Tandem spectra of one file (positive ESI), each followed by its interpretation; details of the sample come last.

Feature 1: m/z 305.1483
186.113 : 9 [C9H16NO3+]
199.119 : 11
214.105 : 23
227.120 : 74 [C14H15N2O+ (C2H6O3 lost)]
228.119 : 10
245.123 : 12
255.109 : 11
259.145 : 28 [C15H19N2O2+ (CH2O2 lost)]
260.146 : 8
273.126 : 49 [C15H17N2O3+ (CH4O lost)]
274.119 : 15
287.138 : 100 [C16H19N2O3+ (H2O lost)]
288.145 : 16
305.151 : 35 [C16H21N2O4+ (precursor)]
Assignment: Ion formula probably C16H21N2O4+. It comes off at 2.7 min.

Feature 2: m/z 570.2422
138.045 : 3 [C6H5FN3+]
148.009 : 8
244.116 : 3
283.093 : 3
300.121 : 5
318.131 : 3
359.195 : 3
412.249 : 3
482.232 : 5
518.246 : 3
537.230 : 3
552.231 : 10 [C28H29F3N7O2+ (H2O lost)]
554.236 : 3
570.244 : 100 [C28H31F3N7O3+ (precursor)]
Assignment: Formula C28H30F3N7O3 ([M+H]+), rings plus double bonds: 16. No structure assigned. It comes off at 3.5 min.

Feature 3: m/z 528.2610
126.023 : 37 [C2H8NO3S+]
183.119 : 19
213.125 : 29
239.140 : 31
241.119 : 22
293.228 : 35
303.210 : 33 [C23H27+]
321.220 : 100 [C23H29O+]
325.181 : 18 [C18H29O3S+]
339.229 : 69
349.218 : 73
367.223 : 40
368.223 : 23
492.244 : 23 [C26H38NO6S+ (2 H2O lost)]
Assignment: C26H42NO8S+; most likely C26H41NO8S as [M+H]+. No structure assigned. Class: Steroids and steroid derivatives. It comes off at 3.7 min.
Structure candidates, most likely first: CC(CCC(=O)NCCS(=O)(=O)O)C1CCC2C3C(O)CC4CC(O)CCC4(C)C3C(=O)C(=O)C12C as [M+H]+ (in silico) (12%); CC(CCC(=O)OCCS(=O)(=O)O)C1CCC2C3C(=O)CC4CC(=O)CCC4(C)C3CC(=O)C12C as [M+NH4]+ (5%); CC(CC(O)C(=O)NCCS(=O)(=O)O)C1CCC2C3C(=O)CC4CC(O)CCC4(C)C3CC(=O)C12C as [M+H]+ (in silico) (3%); something else (80%)

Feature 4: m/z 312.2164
95.089 : 5
109.108 : 6
123.119 : 38 [C9H15+]
129.080 : 5
133.102 : 10 [C10H13+]
144.106 : 52
145.104 : 6
151.113 : 52 [C10H15O+]
169.123 : 52 [C10H17O2+]
170.128 : 7
253.143 : 100 [C14H21O4+ (C3H9N lost)]
254.145 : 16
255.152 : 6
312.216 : 58 [C17H30NO4+ (precursor)]
Assignment: Composition C17H30NO4+; not identified further. Class: Fatty Acyls. It comes off at 4.4 min.

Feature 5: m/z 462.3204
106.052 : 100
147.119 : 33
149.133 : 31 [C11H17+]
161.135 : 29
175.149 : 34 [C13H19+]
177.127 : 43 [C12H17O+]
188.093 : 46 [C8H14NO4+ (*C(C)CCC(=O)NC(CO)C(=O)O)]
189.167 : 31
201.164 : 98 [C15H21+]
215.181 : 80 [C16H23+]
254.202 : 31
321.255 : 49
339.264 : 93
444.310 : 87 [C27H42NO4+ (H2O lost)]
Assignment: [M+H-H2O]+ of Ser-CDCA (C27H45NO6); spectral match. OC1CCC2(C)C(C1)CC(O)C1C2CCC2(C)C(C(C)CCC(=O)NC(CO)C(=O)O)CCC12. It comes off at 4.8 min.

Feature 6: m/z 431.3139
107.088 : 54
145.103 : 83 [C11H13+]
147.118 : 55 [C11H15+]
159.117 : 97 [C12H15+]
161.135 : 61
173.136 : 61
187.147 : 61 [C14H19+]
199.149 : 64 [C15H19+]
201.166 : 60
213.165 : 100 [C16H21+]
215.181 : 57 [C16H23+]
227.179 : 62 [C17H23+]
253.196 : 92 [C19H25+]
413.304 : 93 [C27H41O3+ (H2O lost)]
Assignment: [M+H-2H2O]+, C27H46O6, CC(CCC(O)C(C)C(=O)O)C1CCC2C3C(O)CC4CC(O)CCC4(C)C3CC(O)C12C, Varanic acid [level 2] Regioisomers cannot be ruled out by MS2. Class: Steroids and steroid derivatives. It comes off at 5.1 min.

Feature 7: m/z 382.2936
109.102 : 23 [C8H13+]
123.118 : 30 [C9H15+]
144.104 : 37 [C7H14NO2+]
145.103 : 8
147.121 : 18
153.129 : 17 [C10H17O+]
165.127 : 6 [C11H17O+]
203.180 : 13 [C15H23+]
221.191 : 8 [C15H25O+]
241.142 : 7 [C13H21O4+]
253.145 : 8 [C14H21O4+]
255.159 : 17 [C14H23O4+]
267.159 : 10 [C15H23O4+]
382.296 : 100 [C22H40NO4+ (precursor)]
Assignment: Composition C22H40NO4+; not identified further. It comes off at 5.1 min.

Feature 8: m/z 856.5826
146.985 : 70 [C4H4O4P+]
164.992 : 6 [C2H7NaO5P+]
184.077 : 11 [C12H10NO+]
513.245 : 10
651.531 : 17
652.552 : 8
673.516 : 100
674.523 : 49
675.521 : 16
797.406 : 6
797.512 : 63 [C45H75NaO8P+ (C3H9N lost)]
798.514 : 32 [C44H74NNaO8P+ (C4H10 lost)]
799.519 : 6
856.582 : 52
Assignment: C48H84NNaO8P+; most likely C48H84NO8P as [M+Na]+. No structure assigned. Class: Glycerophospholipids. It comes off at 7.6 min.

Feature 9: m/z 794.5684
146.983 : 10
184.075 : 100
185.079 : 6
599.501 : 3
625.519 : 4
653.549 : 8
654.558 : 3
723.491 : 5 [C41H72O8P+ (C4H9N lost)]
749.511 : 6 [C43H74O8P+ (C2H7N lost)]
760.595 : 5
782.563 : 12
783.567 : 8
786.602 : 6
794.568 : 7 [C45H81NO8P+ (precursor)]
Assignment: Composition C45H81NO8P+; not identified further. Class: Glycerophospholipids. It comes off at 8.4 min.

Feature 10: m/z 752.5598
123.118 : 3
125.004 : 3
133.101 : 3
146.980 : 4
149.138 : 3
161.133 : 3
184.073 : 100 [C5H15NO4P+]
185.080 : 14 [C9H13O4+]
186.080 : 5
294.316 : 4
307.296 : 7
361.272 : 27 [C23H37O3+]
362.276 : 7
392.291 : 7 [C20H43NO4P+]
Assignment: Composition C43H79NO7P+; not identified further. Class: Glycerophospholipids. It comes off at 8.7 min.

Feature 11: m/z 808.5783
146.983 : 100 [C2H5NaO4P+]
147.987 : 3
164.993 : 6
184.073 : 37
465.237 : 5
603.530 : 33
604.533 : 15
625.510 : 77
626.514 : 32
627.519 : 6
749.504 : 54
750.508 : 25
751.513 : 7
808.578 : 63 [C44H84NNaO8P+ (precursor)]
Assignment: Tentative: PC 36:2 (C44H84NO8P, [M+Na]+). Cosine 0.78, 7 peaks. It comes off at 10.1 min.

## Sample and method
Source given for the study: animalia
MS platform: maXis
Preparation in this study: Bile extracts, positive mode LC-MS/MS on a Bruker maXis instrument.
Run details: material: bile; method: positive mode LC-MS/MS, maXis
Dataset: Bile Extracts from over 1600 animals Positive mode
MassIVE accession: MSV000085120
